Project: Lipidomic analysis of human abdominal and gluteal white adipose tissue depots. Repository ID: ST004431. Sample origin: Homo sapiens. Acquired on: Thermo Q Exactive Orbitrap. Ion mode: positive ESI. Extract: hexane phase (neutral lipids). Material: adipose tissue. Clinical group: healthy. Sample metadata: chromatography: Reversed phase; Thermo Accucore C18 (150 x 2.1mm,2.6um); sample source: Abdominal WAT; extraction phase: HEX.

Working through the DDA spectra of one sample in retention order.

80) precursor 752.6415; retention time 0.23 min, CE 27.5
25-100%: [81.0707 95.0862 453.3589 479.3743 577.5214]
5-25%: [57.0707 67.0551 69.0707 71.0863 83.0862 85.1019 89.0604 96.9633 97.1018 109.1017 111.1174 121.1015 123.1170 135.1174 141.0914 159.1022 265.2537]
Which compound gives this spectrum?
The ion is C45H86NO7+. Likely class: Glycerolipids.
Assigned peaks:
  577.5214: C37H69O4+
  479.3743: C29H51O5+
  453.3589: C27H49O5+
  265.2537: C18H33O+
  159.1022: C8H15O3+
  141.0914: C8H13O2+
  111.1174: C8H15+
  109.1017: C8H13+
  97.1018: C7H13+
  95.0862: C7H11+
  85.1019: C6H13+
  83.0862: C6H11+
  81.0707: C6H9+
  71.0863: C5H11+
  69.0707: C5H9+
  67.0551: C5H7+
  57.0707: C4H9+

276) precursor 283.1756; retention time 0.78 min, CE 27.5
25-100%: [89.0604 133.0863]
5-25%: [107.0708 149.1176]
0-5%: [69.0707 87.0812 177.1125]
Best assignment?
The ion is C12H27O7+. Likely class: Organooxygen compounds. May be an in-source fragment.
Assigned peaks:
  133.0863: C6H13O3+
  107.0708: C4H11O3+
  89.0604: C4H9O2+

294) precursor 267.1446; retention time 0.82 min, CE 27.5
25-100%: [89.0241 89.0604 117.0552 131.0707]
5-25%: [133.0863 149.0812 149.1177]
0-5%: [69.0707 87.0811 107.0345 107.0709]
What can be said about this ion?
Ion C11H23O7+, likely [M+H]+ of C11H22O7; structure open.
Possible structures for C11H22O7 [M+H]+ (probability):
  CCOC(=O)OCCOCCOCCOCCO (in silico) (0.17)
  CC(O)C(=O)OCCOCCOCCOCCO (in silico) (0.03)
  other (0.80)
Assigned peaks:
  149.0812: C6H13O4+
  133.0863: C6H13O3+
  131.0707: C6H11O3+
  117.0552: C5H9O3+
  89.0604: C4H9O2+
  89.0241: C3H5O3+

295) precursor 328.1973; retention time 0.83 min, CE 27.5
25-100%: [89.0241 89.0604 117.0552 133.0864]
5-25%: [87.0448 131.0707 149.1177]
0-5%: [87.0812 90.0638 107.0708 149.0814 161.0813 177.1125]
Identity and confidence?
Ion C13H30NO8+, likely [M+NH4]+ of C13H26O8; structure open. Likely class: Carboxylic acids and derivatives.
Possible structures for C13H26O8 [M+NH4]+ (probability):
  O=COCCOCCOCCOCCOCCOCCO (0.33)
  CCOC(=O)OCCOCCOCCOCCOCCO (in silico) (0.06)
  COC(=O)COCCOCCOCCOCCOCCO (0.04)
  other (0.57)
Assigned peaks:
  133.0864: C6H13O3+
  131.0707: C6H11O3+
  117.0552: C5H9O3+
  89.0604: C4H9O2+
  89.0241: C3H5O3+
  87.0448: C4H7O2+

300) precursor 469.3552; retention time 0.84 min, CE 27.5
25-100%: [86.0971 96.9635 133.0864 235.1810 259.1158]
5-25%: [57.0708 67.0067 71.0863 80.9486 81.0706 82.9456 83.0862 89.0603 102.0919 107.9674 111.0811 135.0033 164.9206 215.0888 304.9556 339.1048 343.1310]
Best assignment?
The ion is C28H45N4O2+. Likely class: Benzene and substituted derivatives.
Assigned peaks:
  235.1810: C14H23N2O+
  111.0811: C7H11O+
  102.0919: C5H12NO+
  86.0971: C5H12N+
  83.0862: C6H11+
  81.0706: C6H9+
  71.0863: C5H11+
  57.0708: C4H9+

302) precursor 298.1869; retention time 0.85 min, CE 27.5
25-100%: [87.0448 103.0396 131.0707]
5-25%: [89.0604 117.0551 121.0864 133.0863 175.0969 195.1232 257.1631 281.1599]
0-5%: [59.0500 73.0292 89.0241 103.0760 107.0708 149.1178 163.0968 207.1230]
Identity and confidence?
Ion C12H28NO7+, likely [M+NH4]+ of C12H24O7; structure open.
Possible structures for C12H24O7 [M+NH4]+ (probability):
  CCOC(=O)COCCOCCOCCOCCO (0.30)
  other (0.70)
Assigned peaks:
  195.1232: C8H19O5+
  163.0968: C7H15O4+
  133.0863: C6H13O3+
  131.0707: C6H11O3+
  117.0551: C5H9O3+
  103.0760: C5H11O2+
  103.0396: C4H7O3+
  89.0604: C4H9O2+
  87.0448: C4H7O2+

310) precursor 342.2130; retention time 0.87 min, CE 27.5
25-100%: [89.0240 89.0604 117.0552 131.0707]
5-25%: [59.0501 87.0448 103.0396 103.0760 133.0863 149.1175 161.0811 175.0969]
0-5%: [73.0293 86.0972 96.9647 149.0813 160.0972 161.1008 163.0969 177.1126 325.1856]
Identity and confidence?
Ion C14H32NO8+, likely [M+NH4]+ of C14H28O8; structure open.
Possible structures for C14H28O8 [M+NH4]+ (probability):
  CCOC(=O)COCCOCCOCCOCCOCCO (0.15)
  COC(=O)CCOCCOCCOCCOCCOCCO (0.07)
  other (0.78)
Assigned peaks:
  177.1126: C8H17O4+
  175.0969: C8H15O4+
  163.0969: C7H15O4+
  161.0811: C7H13O4+
  133.0863: C6H13O3+
  131.0707: C6H11O3+
  117.0552: C5H9O3+
  103.0760: C5H11O2+
  103.0396: C4H7O3+
  89.0604: C4H9O2+
  89.0240: C3H5O3+
  87.0448: C4H7O2+
  59.0501: C3H7O+

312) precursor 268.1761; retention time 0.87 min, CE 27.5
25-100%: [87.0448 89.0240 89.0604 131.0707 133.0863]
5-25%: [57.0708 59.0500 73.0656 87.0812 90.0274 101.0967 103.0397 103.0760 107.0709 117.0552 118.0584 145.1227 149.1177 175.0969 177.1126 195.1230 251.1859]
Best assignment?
The ion is C11H26NO6+.
Assigned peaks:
  195.1230: C8H19O5+ (C3H7NO lost)
  177.1126: C8H17O4+ (C3H9NO2 lost)
  175.0969: C8H15O4+ (C3H11NO2 lost)
  145.1227: C8H17O2+
  133.0863: C6H13O3+
  131.0707: C6H11O3+
  117.0552: C5H9O3+
  107.0709: C4H11O3+
  103.0760: C5H11O2+
  103.0397: C4H7O3+
  101.0967: C6H13O+
  89.0604: C4H9O2+
  89.0240: C3H5O3+
  87.0812: C5H11O+
  87.0448: C4H7O2+
  73.0656: C4H9O+
  59.0500: C3H7O+
  57.0708: C4H9+

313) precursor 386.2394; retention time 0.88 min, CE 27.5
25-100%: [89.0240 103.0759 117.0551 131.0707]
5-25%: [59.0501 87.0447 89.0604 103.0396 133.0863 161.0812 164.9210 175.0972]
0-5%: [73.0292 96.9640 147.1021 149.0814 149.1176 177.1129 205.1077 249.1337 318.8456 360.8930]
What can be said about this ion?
Ion C16H36NO9+, likely [M+NH4]+ of C16H32O9; structure open.
Possible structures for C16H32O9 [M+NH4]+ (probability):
  CCOC(=O)COCCOCCOCCOCCOCCOCCO (0.07)
  COCCOCCOCCOCCOCCOCCOCCC(=O)O (0.05)
  CCOC(=O)OCCOCCOCCOCCOCCOCCOC (0.03)
  other (0.85)
Assigned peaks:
  175.0972: C8H15O4+
  161.0812: C7H13O4+
  133.0863: C6H13O3+
  131.0707: C6H11O3+
  117.0551: C5H9O3+
  103.0759: C5H11O2+
  103.0396: C4H7O3+
  89.0604: C4H9O2+
  89.0240: C3H5O3+
  87.0447: C4H7O2+
  59.0501: C3H7O+

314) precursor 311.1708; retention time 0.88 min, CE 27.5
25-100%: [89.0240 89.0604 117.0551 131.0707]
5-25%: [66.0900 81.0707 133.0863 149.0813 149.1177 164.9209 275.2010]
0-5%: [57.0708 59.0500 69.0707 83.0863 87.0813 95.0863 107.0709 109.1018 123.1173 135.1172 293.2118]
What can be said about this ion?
Ion C13H27O8+, likely [M+H]+ of C13H26O8; structure open.
Possible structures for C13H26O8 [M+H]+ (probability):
  CCOC(=O)OCCOCCOCCOCCOCCO (in silico) (0.18)
  other (0.82)
Assigned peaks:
  149.0813: C6H13O4+
  133.0863: C6H13O3+
  131.0707: C6H11O3+
  117.0551: C5H9O3+
  89.0604: C4H9O2+
  89.0240: C3H5O3+
  81.0707: C6H9+
  57.0708: C4H9+

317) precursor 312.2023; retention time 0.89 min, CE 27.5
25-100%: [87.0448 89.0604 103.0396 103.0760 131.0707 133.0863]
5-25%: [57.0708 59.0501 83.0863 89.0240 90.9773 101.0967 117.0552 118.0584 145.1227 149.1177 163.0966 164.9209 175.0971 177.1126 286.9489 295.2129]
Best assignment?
Ion C13H30NO7+, likely [M+NH4]+ of C13H26O7; structure open.
Assigned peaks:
  177.1126: C8H17O4+
  163.0966: C7H15O4+
  145.1227: C8H17O2+
  133.0863: C6H13O3+
  131.0707: C6H11O3+
  117.0552: C5H9O3+
  103.0760: C5H11O2+
  103.0396: C4H7O3+
  101.0967: C6H13O+
  89.0604: C4H9O2+
  89.0240: C3H5O3+
  87.0448: C4H7O2+
  83.0863: C6H11+
  59.0501: C3H7O+
  57.0708: C4H9+

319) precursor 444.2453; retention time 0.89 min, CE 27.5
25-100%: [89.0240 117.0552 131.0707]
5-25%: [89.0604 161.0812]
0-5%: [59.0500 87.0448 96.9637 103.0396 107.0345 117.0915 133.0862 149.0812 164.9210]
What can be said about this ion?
Ion C18H38NO11+, likely [M+NH4]+ of C18H34O11; structure open. Likely class: Carboxylic acids and derivatives.
Assigned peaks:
  161.0812: C7H13O4+
  149.0812: C6H13O4+
  131.0707: C6H11O3+
  117.0552: C5H9O3+
  89.0604: C4H9O2+
  89.0240: C3H5O3+
  87.0448: C4H7O2+

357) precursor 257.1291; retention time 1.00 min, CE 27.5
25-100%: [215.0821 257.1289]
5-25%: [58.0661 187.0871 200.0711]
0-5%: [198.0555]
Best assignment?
The ion is C15H17N2O2+.
Assigned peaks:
  257.1289: precursor
  215.0821: C12H11N2O2+ (C3H6 lost)
  200.0711: C12H10NO2+ (C3H7N lost)
  187.0871: C11H11N2O+ (C4H6O lost)
  58.0661: C3H8N+

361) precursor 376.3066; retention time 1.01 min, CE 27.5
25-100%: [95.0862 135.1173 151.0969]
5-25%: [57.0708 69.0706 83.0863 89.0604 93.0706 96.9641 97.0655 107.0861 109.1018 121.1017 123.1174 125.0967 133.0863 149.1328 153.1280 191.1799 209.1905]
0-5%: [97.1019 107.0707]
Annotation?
Ion C20H42NO5+, likely [M+NH4]+ of C20H38O5; structure open.
Assigned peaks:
  191.1799: C14H23+
  153.1280: C10H17O+
  151.0969: C6H15O4+
  125.0967: C8H13O+
  109.1018: C8H13+
  107.0861: C8H11+
  97.0655: C6H9O+
  95.0862: C7H11+
  93.0706: C7H9+
  83.0863: C6H11+
  69.0706: C5H9+
  57.0708: C4H9+

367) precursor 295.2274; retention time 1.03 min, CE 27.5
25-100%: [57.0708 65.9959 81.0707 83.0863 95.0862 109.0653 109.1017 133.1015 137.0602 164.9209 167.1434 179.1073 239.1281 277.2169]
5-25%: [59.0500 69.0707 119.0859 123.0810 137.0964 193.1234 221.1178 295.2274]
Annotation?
The ion is C18H31O3+.
Assigned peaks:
  295.2274: precursor
  277.2169: C18H29O2+ (H2O lost)
  193.1234: C12H17O2+
  179.1073: C11H15O2+
  167.1434: C11H19O+
  137.0964: C9H13O+
  137.0602: C8H9O2+
  133.1015: C10H13+
  123.0810: C8H11O+
  119.0859: C9H11+
  109.1017: C8H13+
  109.0653: C7H9O+
  95.0862: C7H11+
  83.0863: C6H11+
  81.0707: C6H9+
  69.0707: C5H9+
  59.0500: C3H7O+
  57.0708: C4H9+

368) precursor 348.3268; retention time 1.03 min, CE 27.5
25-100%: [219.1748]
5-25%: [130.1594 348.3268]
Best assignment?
The ion is C23H42NO+. Likely class: Benzene and substituted derivatives.
Assigned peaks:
  348.3268: precursor
  219.1748: C15H23O+
  130.1594: C8H20N+

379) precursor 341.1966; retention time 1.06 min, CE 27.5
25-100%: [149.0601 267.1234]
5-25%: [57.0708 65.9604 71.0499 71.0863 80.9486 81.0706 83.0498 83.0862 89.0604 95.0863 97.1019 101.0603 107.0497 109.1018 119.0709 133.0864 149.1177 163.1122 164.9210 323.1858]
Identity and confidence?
Tentative composition C18H29O6+.
Assigned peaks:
  267.1234: C14H19O5+ (C4H10O lost)
  163.1122: C11H15O+
  149.0601: C9H9O2+
  133.0864: C6H13O3+
  119.0709: C5H11O3+
  109.1018: C8H13+
  107.0497: C7H7O+
  101.0603: C5H9O2+
  97.1019: C7H13+
  95.0863: C7H11+
  89.0604: C4H9O2+
  83.0862: C6H11+
  83.0498: C5H7O+
  81.0706: C6H9+
  71.0863: C5H11+
  71.0499: C4H7O+
  57.0708: C4H9+

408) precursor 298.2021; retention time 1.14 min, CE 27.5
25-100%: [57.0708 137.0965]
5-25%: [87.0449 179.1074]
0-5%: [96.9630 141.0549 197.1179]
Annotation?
Ion C16H28NO4+, likely [M+NH4]+ of C16H24O4; structure open.
Assigned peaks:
  179.1074: C11H15O2+
  137.0965: C9H13O+
  87.0449: C4H7O2+
  57.0708: C4H9+

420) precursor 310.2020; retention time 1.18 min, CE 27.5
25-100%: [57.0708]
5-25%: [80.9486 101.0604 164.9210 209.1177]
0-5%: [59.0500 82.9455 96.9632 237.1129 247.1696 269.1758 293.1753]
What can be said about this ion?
Ion C17H28NO4+, likely [M+NH4]+ of C17H24O4; structure open.
Assigned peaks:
  209.1177: C12H17O3+
  101.0604: C5H9O2+
  59.0500: C3H7O+
  57.0708: C4H9+

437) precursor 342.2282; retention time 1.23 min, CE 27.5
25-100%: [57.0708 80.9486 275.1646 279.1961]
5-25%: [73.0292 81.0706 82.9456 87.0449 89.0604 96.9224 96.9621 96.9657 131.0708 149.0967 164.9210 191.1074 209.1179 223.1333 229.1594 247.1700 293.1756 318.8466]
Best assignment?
Ion C18H32NO5+, likely [M+NH4]+ of C18H28O5; structure open.
Assigned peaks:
  293.1756: C17H25O4+ (CH7NO lost)
  279.1961: C17H27O3+ (CH5NO2 lost)
  247.1700: C16H23O2+ (C2H9NO3 lost)
  229.1594: C16H21O+
  223.1333: C13H19O3+
  209.1179: C12H17O3+
  149.0967: C10H13O+
  131.0708: C6H11O3+
  87.0449: C4H7O2+
  81.0706: C6H9+
  73.0292: C3H5O2+
  57.0708: C4H9+
